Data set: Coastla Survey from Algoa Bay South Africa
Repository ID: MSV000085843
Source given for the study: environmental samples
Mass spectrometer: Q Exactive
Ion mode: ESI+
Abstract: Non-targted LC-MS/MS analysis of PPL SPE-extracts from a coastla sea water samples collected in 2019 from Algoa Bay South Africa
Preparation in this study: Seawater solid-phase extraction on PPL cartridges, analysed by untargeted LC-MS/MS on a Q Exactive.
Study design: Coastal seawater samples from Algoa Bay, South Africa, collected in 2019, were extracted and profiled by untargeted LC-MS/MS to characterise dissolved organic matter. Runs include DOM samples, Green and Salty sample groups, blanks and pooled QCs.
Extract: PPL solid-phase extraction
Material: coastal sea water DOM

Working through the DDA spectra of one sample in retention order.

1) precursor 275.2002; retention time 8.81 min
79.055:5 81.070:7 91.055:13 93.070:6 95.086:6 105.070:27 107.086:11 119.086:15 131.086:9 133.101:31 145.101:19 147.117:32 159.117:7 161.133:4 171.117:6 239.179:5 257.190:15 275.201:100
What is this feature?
Composition C18H27O2+; not identified further.
Fragment ions: 275.201: C18H27O2+ precursor | 257.190: C18H25O+ (H2O lost) | 239.179: C18H23+ (2 H2O lost) | 171.117: C13H15+ | 161.133: C12H17+ | 159.117: C12H15+ | 147.117: C11H15+ | 145.101: C11H13+ | 131.086: C10H11+ | 119.086: C9H11+ | 107.086: C8H11+ | 105.070: C8H9+ | 95.086: C7H11+ | 93.070: C7H9+ | 91.055: C7H7+ | 81.070: C6H9+ | 79.055: C6H7+

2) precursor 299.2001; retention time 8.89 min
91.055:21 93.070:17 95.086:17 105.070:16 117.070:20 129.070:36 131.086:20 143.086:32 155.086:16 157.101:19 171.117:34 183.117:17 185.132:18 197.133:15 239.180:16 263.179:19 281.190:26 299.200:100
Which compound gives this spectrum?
Composition C20H27O2+; not identified further.
Fragment ions: 299.200: C20H27O2+ precursor | 281.190: C20H25O+ (H2O lost) | 263.179: C20H23+ (2 H2O lost) | 239.180: C18H23+ (C2H4O2 lost) | 197.133: C15H17+ | 185.132: C14H17+ | 183.117: C14H15+ | 171.117: C13H15+ | 157.101: C12H13+ | 155.086: C12H11+ | 143.086: C11H11+ | 131.086: C10H11+ | 129.070: C10H9+ | 117.070: C9H9+ | 105.070: C8H9+ | 95.086: C7H11+ | 93.070: C7H9+ | 91.055: C7H7+

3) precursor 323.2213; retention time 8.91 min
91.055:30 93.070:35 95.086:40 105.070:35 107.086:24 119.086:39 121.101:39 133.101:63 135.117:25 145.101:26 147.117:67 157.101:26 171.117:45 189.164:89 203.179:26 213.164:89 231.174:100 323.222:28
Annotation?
Composition C19H31O4+; not identified further.
Fragment ions: 323.222: C19H31O4+ precursor | 231.174: C16H23O+ (C3H8O3 lost) | 213.164: C16H21+ | 203.179: C15H23+ | 189.164: C14H21+ | 171.117: C13H15+ | 157.101: C12H13+ | 147.117: C11H15+ | 145.101: C11H13+ | 135.117: C10H15+ | 119.086: C9H11+ | 107.086: C8H11+ | 105.070: C8H9+ | 95.086: C7H11+ | 93.070: C7H9+ | 91.055: C7H7+

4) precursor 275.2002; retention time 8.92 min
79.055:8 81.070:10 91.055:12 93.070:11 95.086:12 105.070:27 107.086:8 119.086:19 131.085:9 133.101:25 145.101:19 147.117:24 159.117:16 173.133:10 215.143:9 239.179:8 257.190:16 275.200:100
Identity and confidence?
Composition C18H27O2+; not identified further. Class: Fatty Acyls.
Fragment ions: 275.200: C18H27O2+ precursor | 257.190: C18H25O+ (H2O lost) | 239.179: C18H23+ (2 H2O lost) | 215.143: C15H19O+ (C3H8O lost) | 173.133: C13H17+ | 159.117: C12H15+ | 147.117: C11H15+ | 145.101: C11H13+ | 131.085: C10H11+ | 119.086: C9H11+ | 107.086: C8H11+ | 105.070: C8H9+ | 95.086: C7H11+ | 93.070: C7H9+ | 91.055: C7H7+ | 81.070: C6H9+ | 79.055: C6H7+

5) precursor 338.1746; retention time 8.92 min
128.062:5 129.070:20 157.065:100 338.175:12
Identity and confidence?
Composition C21H24NO3+; not identified further.
Fragment ions: 338.175: C21H24NO3+ precursor | 157.065: C11H9O+ | 129.070: C10H9+

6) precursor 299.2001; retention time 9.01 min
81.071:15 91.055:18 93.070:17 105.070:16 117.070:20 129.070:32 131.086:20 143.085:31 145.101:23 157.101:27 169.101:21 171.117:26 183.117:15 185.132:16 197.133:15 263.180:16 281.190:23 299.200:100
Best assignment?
Composition C20H27O2+; not identified further.
Fragment ions: 299.200: C20H27O2+ precursor | 281.190: C20H25O+ (H2O lost) | 263.180: C20H23+ (2 H2O lost) | 197.133: C15H17+ | 185.132: C14H17+ | 183.117: C14H15+ | 171.117: C13H15+ | 169.101: C13H13+ | 157.101: C12H13+ | 145.101: C11H13+ | 143.085: C11H11+ | 131.086: C10H11+ | 129.070: C10H9+ | 117.070: C9H9+ | 105.070: C8H9+ | 93.070: C7H9+ | 91.055: C7H7+ | 81.071: C6H9+

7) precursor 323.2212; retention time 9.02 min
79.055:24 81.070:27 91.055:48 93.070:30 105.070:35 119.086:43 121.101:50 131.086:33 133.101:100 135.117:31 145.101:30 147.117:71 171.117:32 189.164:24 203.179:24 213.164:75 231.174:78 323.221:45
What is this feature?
Composition C19H31O4+; not identified further.
Fragment ions: 323.221: C19H31O4+ precursor | 231.174: C16H23O+ (C3H8O3 lost) | 213.164: C16H21+ | 203.179: C15H23+ | 189.164: C14H21+ | 171.117: C13H15+ | 147.117: C11H15+ | 145.101: C11H13+ | 135.117: C10H15+ | 131.086: C10H11+ | 119.086: C9H11+ | 105.070: C8H9+ | 93.070: C7H9+ | 91.055: C7H7+ | 81.070: C6H9+ | 79.055: C6H7+

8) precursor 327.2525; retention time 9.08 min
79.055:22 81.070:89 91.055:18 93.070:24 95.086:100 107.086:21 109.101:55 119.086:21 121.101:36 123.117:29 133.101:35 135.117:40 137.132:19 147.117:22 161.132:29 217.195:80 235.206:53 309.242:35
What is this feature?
Composition C19H35O4+; not identified further.
Fragment ions: 309.242: C19H33O3+ (H2O lost) | 235.206: C16H27O+ (C3H8O3 lost) | 217.195: C16H25+ | 161.132: C12H17+ | 147.117: C11H15+ | 137.132: C10H17+ | 135.117: C10H15+ | 123.117: C9H15+ | 119.086: C9H11+ | 109.101: C8H13+ | 107.086: C8H11+ | 95.086: C7H11+ | 93.070: C7H9+ | 91.055: C7H7+ | 81.070: C6H9+ | 79.055: C6H7+

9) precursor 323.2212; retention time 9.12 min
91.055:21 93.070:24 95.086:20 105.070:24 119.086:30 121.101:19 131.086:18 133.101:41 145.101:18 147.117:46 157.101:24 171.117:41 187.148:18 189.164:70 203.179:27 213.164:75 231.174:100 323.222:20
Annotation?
Composition C19H31O4+; not identified further.
Fragment ions: 323.222: C19H31O4+ precursor | 231.174: C16H23O+ (C3H8O3 lost) | 213.164: C16H21+ | 203.179: C15H23+ | 189.164: C14H21+ | 187.148: C14H19+ | 171.117: C13H15+ | 157.101: C12H13+ | 147.117: C11H15+ | 145.101: C11H13+ | 131.086: C10H11+ | 119.086: C9H11+ | 105.070: C8H9+ | 95.086: C7H11+ | 93.070: C7H9+ | 91.055: C7H7+

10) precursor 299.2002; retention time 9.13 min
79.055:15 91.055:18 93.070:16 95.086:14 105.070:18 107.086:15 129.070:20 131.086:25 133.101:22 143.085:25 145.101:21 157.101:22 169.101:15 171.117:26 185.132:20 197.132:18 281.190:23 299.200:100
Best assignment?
Composition C20H27O2+; not identified further.
Fragment ions: 299.200: C20H27O2+ precursor | 281.190: C20H25O+ (H2O lost) | 197.132: C15H17+ | 185.132: C14H17+ | 171.117: C13H15+ | 169.101: C13H13+ | 157.101: C12H13+ | 145.101: C11H13+ | 143.085: C11H11+ | 131.086: C10H11+ | 129.070: C10H9+ | 107.086: C8H11+ | 105.070: C8H9+ | 95.086: C7H11+ | 93.070: C7H9+ | 91.055: C7H7+ | 79.055: C6H7+

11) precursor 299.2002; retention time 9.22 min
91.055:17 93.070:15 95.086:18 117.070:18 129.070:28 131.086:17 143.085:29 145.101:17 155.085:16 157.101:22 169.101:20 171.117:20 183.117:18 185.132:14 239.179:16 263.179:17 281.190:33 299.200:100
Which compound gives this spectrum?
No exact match. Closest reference: FA 20:5;O ([M+H-H2O]+ 301.2162), shifted by -2.0157 (-H2). That gives C20H27O2+. The link is tentative.
Fragment ions: 299.200: C20H27O2+ precursor | 281.190: C20H25O+ (H2O lost) | 263.179: C20H23+ (2 H2O lost) | 239.179: C18H23+ (C2H4O2 lost) | 185.132: C14H17+ | 183.117: C14H15+ | 171.117: C13H15+ | 169.101: C13H13+ | 157.101: C12H13+ | 155.085: C12H11+ | 145.101: C11H13+ | 143.085: C11H11+ | 131.086: C10H11+ | 129.070: C10H9+ | 117.070: C9H9+ | 95.086: C7H11+ | 93.070: C7H9+ | 91.055: C7H7+

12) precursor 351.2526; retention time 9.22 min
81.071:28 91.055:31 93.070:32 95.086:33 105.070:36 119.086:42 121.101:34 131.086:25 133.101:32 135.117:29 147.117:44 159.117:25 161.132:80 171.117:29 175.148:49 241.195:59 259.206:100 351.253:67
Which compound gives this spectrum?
Composition C21H35O4+; not identified further.
Fragment ions: 351.253: C21H35O4+ precursor | 259.206: C18H27O+ (C3H8O3 lost) | 241.195: C18H25+ | 175.148: C13H19+ | 171.117: C13H15+ | 161.132: C12H17+ | 159.117: C12H15+ | 147.117: C11H15+ | 135.117: C10H15+ | 131.086: C10H11+ | 119.086: C9H11+ | 105.070: C8H9+ | 95.086: C7H11+ | 93.070: C7H9+ | 91.055: C7H7+ | 81.071: C6H9+

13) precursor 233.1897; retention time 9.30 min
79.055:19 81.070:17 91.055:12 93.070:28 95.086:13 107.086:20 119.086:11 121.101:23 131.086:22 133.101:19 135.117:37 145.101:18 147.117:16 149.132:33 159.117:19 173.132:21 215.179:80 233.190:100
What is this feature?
Composition C16H25O+; not identified further.
Fragment ions: 233.190: C16H25O+ precursor | 215.179: C16H23+ (H2O lost) | 173.132: C13H17+ (C3H8O lost) | 159.117: C12H15+ (C4H10O lost) | 149.132: C11H17+ (C5H8O lost) | 147.117: C11H15+ (C5H10O lost) | 145.101: C11H13+ (C5H12O lost) | 135.117: C10H15+ (C6H10O lost) | 131.086: C10H11+ | 119.086: C9H11+ | 107.086: C8H11+ | 95.086: C7H11+ | 93.070: C7H9+ | 91.055: C7H7+ | 81.070: C6H9+ | 79.055: C6H7+

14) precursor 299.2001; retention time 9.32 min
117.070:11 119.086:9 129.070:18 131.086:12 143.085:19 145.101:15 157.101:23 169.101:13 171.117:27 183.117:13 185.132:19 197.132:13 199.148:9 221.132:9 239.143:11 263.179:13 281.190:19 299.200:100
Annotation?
Composition C20H27O2+; not identified further.
Fragment ions: 299.200: C20H27O2+ precursor | 281.190: C20H25O+ (H2O lost) | 263.179: C20H23+ (2 H2O lost) | 239.143: C17H19O+ (C3H8O lost) | 221.132: C17H17+ (C3H10O2 lost) | 199.148: C15H19+ | 197.132: C15H17+ | 185.132: C14H17+ | 183.117: C14H15+ | 171.117: C13H15+ | 169.101: C13H13+ | 157.101: C12H13+ | 145.101: C11H13+ | 143.085: C11H11+ | 131.086: C10H11+ | 129.070: C10H9+ | 119.086: C9H11+ | 117.070: C9H9+

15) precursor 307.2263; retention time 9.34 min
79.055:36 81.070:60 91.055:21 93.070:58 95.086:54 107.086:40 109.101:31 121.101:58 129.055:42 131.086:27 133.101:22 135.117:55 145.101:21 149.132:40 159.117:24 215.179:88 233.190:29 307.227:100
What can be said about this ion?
Composition C19H31O3+; not identified further.
Fragment ions: 307.227: C19H31O3+ precursor | 233.190: C16H25O+ (C3H6O2 lost) | 215.179: C16H23+ (C3H8O3 lost) | 159.117: C12H15+ | 149.132: C11H17+ | 145.101: C11H13+ | 135.117: C10H15+ | 131.086: C10H11+ | 129.055: C6H9O3+ | 109.101: C8H13+ | 107.086: C8H11+ | 95.086: C7H11+ | 93.070: C7H9+ | 91.055: C7H7+ | 81.070: C6H9+ | 79.055: C6H7+

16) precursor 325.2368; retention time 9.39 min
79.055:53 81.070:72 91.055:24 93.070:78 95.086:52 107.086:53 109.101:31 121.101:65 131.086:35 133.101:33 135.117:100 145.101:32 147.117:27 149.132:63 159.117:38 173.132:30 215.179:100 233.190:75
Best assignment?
Composition C19H33O4+; not identified further.
Fragment ions: 233.190: C16H25O+ (C3H8O3 lost) | 215.179: C16H23+ | 173.132: C13H17+ | 159.117: C12H15+ | 149.132: C11H17+ | 147.117: C11H15+ | 145.101: C11H13+ | 135.117: C10H15+ | 131.086: C10H11+ | 109.101: C8H13+ | 107.086: C8H11+ | 95.086: C7H11+ | 93.070: C7H9+ | 91.055: C7H7+ | 81.070: C6H9+ | 79.055: C6H7+

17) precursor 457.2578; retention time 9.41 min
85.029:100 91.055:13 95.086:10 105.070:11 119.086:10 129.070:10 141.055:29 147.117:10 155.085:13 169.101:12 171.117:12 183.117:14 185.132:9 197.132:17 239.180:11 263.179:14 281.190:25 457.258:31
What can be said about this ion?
Ion formula probably C27H37O6+.
Fragment ions: 457.258: C27H37O6+ precursor | 281.190: C20H25O+ | 263.179: C20H23+ | 239.180: C18H23+ | 197.132: C15H17+ | 185.132: C14H17+ | 183.117: C14H15+ | 171.117: C13H15+ | 169.101: C13H13+ | 155.085: C12H11+ | 147.117: C11H15+ | 141.055: C7H9O3+ | 129.070: C10H9+ | 119.086: C9H11+ | 105.070: C8H9+ | 95.086: C7H11+ | 91.055: C7H7+ | 85.029: C4H5O2+

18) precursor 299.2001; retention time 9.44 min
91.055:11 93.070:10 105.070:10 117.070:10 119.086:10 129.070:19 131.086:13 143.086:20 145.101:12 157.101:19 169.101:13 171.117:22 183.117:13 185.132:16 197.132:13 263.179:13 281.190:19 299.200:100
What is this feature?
Composition C20H27O2+; not identified further.
Fragment ions: 299.200: C20H27O2+ precursor | 281.190: C20H25O+ (H2O lost) | 263.179: C20H23+ (2 H2O lost) | 197.132: C15H17+ | 185.132: C14H17+ | 183.117: C14H15+ | 171.117: C13H15+ | 169.101: C13H13+ | 157.101: C12H13+ | 145.101: C11H13+ | 143.086: C11H11+ | 131.086: C10H11+ | 129.070: C10H9+ | 119.086: C9H11+ | 117.070: C9H9+ | 105.070: C8H9+ | 93.070: C7H9+ | 91.055: C7H7+

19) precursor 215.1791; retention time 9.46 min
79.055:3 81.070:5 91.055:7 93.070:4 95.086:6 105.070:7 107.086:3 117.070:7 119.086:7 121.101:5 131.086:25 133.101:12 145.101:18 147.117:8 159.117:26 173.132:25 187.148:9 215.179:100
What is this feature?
Composition C16H23+; not identified further.
Fragment ions: 215.179: C16H23+ precursor | 187.148: C14H19+ (C2H4 lost) | 173.132: C13H17+ (C3H6 lost) | 159.117: C12H15+ (C4H8 lost) | 147.117: C11H15+ (C5H8 lost) | 145.101: C11H13+ (C5H10 lost) | 131.086: C10H11+ (C6H12 lost) | 119.086: C9H11+ (C7H12 lost) | 117.070: C9H9+ (C7H14 lost) | 107.086: C8H11+ | 105.070: C8H9+ | 95.086: C7H11+ | 93.070: C7H9+ | 91.055: C7H7+ | 81.070: C6H9+ | 79.055: C6H7+

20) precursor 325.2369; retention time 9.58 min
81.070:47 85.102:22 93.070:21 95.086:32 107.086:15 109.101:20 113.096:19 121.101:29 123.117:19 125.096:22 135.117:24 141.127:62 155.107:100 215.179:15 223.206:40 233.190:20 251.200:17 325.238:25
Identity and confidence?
Composition C19H33O4+; not identified further.
Fragment ions: 325.238: C19H33O4+ precursor | 251.200: C16H27O2+ (C3H6O2 lost) | 233.190: C16H25O+ (C3H8O3 lost) | 223.206: C15H27O+ | 215.179: C16H23+ | 155.107: C9H15O2+ | 141.127: C9H17O+ | 135.117: C10H15+ | 125.096: C8H13O+ | 123.117: C9H15+ | 113.096: C7H13O+ | 109.101: C8H13+ | 107.086: C8H11+ | 95.086: C7H11+ | 93.070: C7H9+ | 85.102: C6H13+ | 81.070: C6H9+

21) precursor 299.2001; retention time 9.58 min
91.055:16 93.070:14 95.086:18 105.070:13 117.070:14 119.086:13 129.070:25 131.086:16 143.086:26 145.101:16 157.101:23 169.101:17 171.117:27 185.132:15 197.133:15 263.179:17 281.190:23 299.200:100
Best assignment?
Composition C20H27O2+; not identified further.
Fragment ions: 299.200: C20H27O2+ precursor | 281.190: C20H25O+ (H2O lost) | 263.179: C20H23+ (2 H2O lost) | 197.133: C15H17+ | 185.132: C14H17+ | 171.117: C13H15+ | 169.101: C13H13+ | 157.101: C12H13+ | 145.101: C11H13+ | 143.086: C11H11+ | 131.086: C10H11+ | 129.070: C10H9+ | 119.086: C9H11+ | 117.070: C9H9+ | 105.070: C8H9+ | 95.086: C7H11+ | 93.070: C7H9+ | 91.055: C7H7+

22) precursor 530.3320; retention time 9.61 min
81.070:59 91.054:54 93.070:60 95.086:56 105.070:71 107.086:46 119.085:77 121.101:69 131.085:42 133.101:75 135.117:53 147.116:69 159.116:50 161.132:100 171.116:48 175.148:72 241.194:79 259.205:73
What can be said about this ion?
C27H48NO9+; most likely C27H44O9 as [M+NH4]+. No structure assigned.
Fragment ions: 175.148: C13H19+ | 171.116: C13H15+ | 161.132: C12H17+ | 159.116: C12H15+ | 147.116: C11H15+ | 135.117: C10H15+ | 131.085: C10H11+ | 119.085: C9H11+ | 107.086: C8H11+ | 105.070: C8H9+ | 95.086: C7H11+ | 93.070: C7H9+ | 91.054: C7H7+ | 81.070: C6H9+

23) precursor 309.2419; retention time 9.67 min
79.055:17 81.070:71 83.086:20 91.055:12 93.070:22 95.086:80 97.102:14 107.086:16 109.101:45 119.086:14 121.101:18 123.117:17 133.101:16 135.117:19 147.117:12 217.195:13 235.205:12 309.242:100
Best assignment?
Composition C19H33O3+; not identified further.
Fragment ions: 309.242: C19H33O3+ precursor | 235.205: C16H27O+ (C3H6O2 lost) | 217.195: C16H25+ (C3H8O3 lost) | 147.117: C11H15+ | 135.117: C10H15+ | 123.117: C9H15+ | 119.086: C9H11+ | 109.101: C8H13+ | 107.086: C8H11+ | 97.102: C7H13+ | 95.086: C7H11+ | 93.070: C7H9+ | 91.055: C7H7+ | 83.086: C6H11+ | 81.070: C6H9+ | 79.055: C6H7+

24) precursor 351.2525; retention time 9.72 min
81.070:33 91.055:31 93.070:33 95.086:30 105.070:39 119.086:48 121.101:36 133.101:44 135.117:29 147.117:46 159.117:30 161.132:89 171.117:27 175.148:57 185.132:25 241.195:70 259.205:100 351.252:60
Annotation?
Composition C21H35O4+; not identified further.
Fragment ions: 351.252: C21H35O4+ precursor | 259.205: C18H27O+ (C3H8O3 lost) | 241.195: C18H25+ | 185.132: C14H17+ | 175.148: C13H19+ | 171.117: C13H15+ | 161.132: C12H17+ | 159.117: C12H15+ | 147.117: C11H15+ | 135.117: C10H15+ | 119.086: C9H11+ | 105.070: C8H9+ | 95.086: C7H11+ | 93.070: C7H9+ | 91.055: C7H7+ | 81.070: C6H9+

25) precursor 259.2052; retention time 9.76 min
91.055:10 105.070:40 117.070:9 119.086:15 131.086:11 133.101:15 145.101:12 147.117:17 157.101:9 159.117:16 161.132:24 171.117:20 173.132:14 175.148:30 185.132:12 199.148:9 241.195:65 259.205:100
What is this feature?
Composition C18H27O+; not identified further. May be an in-source fragment of 24.
Fragment ions: 259.205: C18H27O+ precursor | 241.195: C18H25+ (H2O lost) | 199.148: C15H19+ (C3H8O lost) | 185.132: C14H17+ (C4H10O lost) | 175.148: C13H19+ (C5H8O lost) | 173.132: C13H17+ (C5H10O lost) | 171.117: C13H15+ (C5H12O lost) | 161.132: C12H17+ (C6H10O lost) | 159.117: C12H15+ | 157.101: C12H13+ | 147.117: C11H15+ | 145.101: C11H13+ | 131.086: C10H11+ | 119.086: C9H11+ | 117.070: C9H9+ | 105.070: C8H9+ | 91.055: C7H7+

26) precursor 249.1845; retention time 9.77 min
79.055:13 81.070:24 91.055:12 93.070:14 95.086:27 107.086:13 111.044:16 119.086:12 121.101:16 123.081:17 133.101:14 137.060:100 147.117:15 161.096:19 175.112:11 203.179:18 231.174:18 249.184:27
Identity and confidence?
Composition C16H25O2+; not identified further.
Fragment ions: 249.184: C16H25O2+ precursor | 231.174: C16H23O+ (H2O lost) | 203.179: C15H23+ (CH2O2 lost) | 175.112: C12H15O+ (C4H10O lost) | 161.096: C11H13O+ (C5H12O lost) | 147.117: C11H15+ | 137.060: C8H9O2+ | 123.081: C8H11O+ | 119.086: C9H11+ | 111.044: C6H7O2+ | 107.086: C8H11+ | 95.086: C7H11+ | 93.070: C7H9+ | 91.055: C7H7+ | 81.070: C6H9+ | 79.055: C6H7+

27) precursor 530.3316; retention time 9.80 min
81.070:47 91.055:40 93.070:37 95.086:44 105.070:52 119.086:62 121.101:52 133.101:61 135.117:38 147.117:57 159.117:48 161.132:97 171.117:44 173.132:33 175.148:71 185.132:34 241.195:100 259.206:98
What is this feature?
C27H48NO9+; most likely C27H44O9 as [M+NH4]+. No structure assigned.
Fragment ions: 259.206: C18H27O+ | 241.195: C18H25+ | 185.132: C14H17+ | 175.148: C13H19+ | 173.132: C13H17+ | 171.117: C13H15+ | 161.132: C12H17+ | 159.117: C12H15+ | 147.117: C11H15+ | 135.117: C10H15+ | 119.086: C9H11+ | 105.070: C8H9+ | 95.086: C7H11+ | 93.070: C7H9+ | 91.055: C7H7+ | 81.070: C6H9+

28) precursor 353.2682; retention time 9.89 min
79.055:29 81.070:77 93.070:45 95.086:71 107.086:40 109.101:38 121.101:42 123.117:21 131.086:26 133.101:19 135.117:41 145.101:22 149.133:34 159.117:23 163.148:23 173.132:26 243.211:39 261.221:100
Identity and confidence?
Composition C21H37O4+; not identified further.
Fragment ions: 261.221: C18H29O+ (C3H8O3 lost) | 243.211: C18H27+ | 173.132: C13H17+ | 163.148: C12H19+ | 159.117: C12H15+ | 149.133: C11H17+ | 145.101: C11H13+ | 135.117: C10H15+ | 131.086: C10H11+ | 123.117: C9H15+ | 109.101: C8H13+ | 107.086: C8H11+ | 95.086: C7H11+ | 93.070: C7H9+ | 81.070: C6H9+ | 79.055: C6H7+

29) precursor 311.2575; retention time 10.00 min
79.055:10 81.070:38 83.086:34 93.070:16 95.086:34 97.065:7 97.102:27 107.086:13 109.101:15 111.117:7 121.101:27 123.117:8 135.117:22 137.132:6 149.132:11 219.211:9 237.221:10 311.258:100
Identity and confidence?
Composition C19H35O3+; not identified further.
Fragment ions: 311.258: C19H35O3+ precursor | 237.221: C16H29O+ (C3H6O2 lost) | 219.211: C16H27+ (C3H8O3 lost) | 149.132: C11H17+ | 137.132: C10H17+ | 135.117: C10H15+ | 123.117: C9H15+ | 111.117: C8H15+ | 109.101: C8H13+ | 107.086: C8H11+ | 97.102: C7H13+ | 97.065: C6H9O+ | 95.086: C7H11+ | 93.070: C7H9+ | 83.086: C6H11+ | 81.070: C6H9+ | 79.055: C6H7+
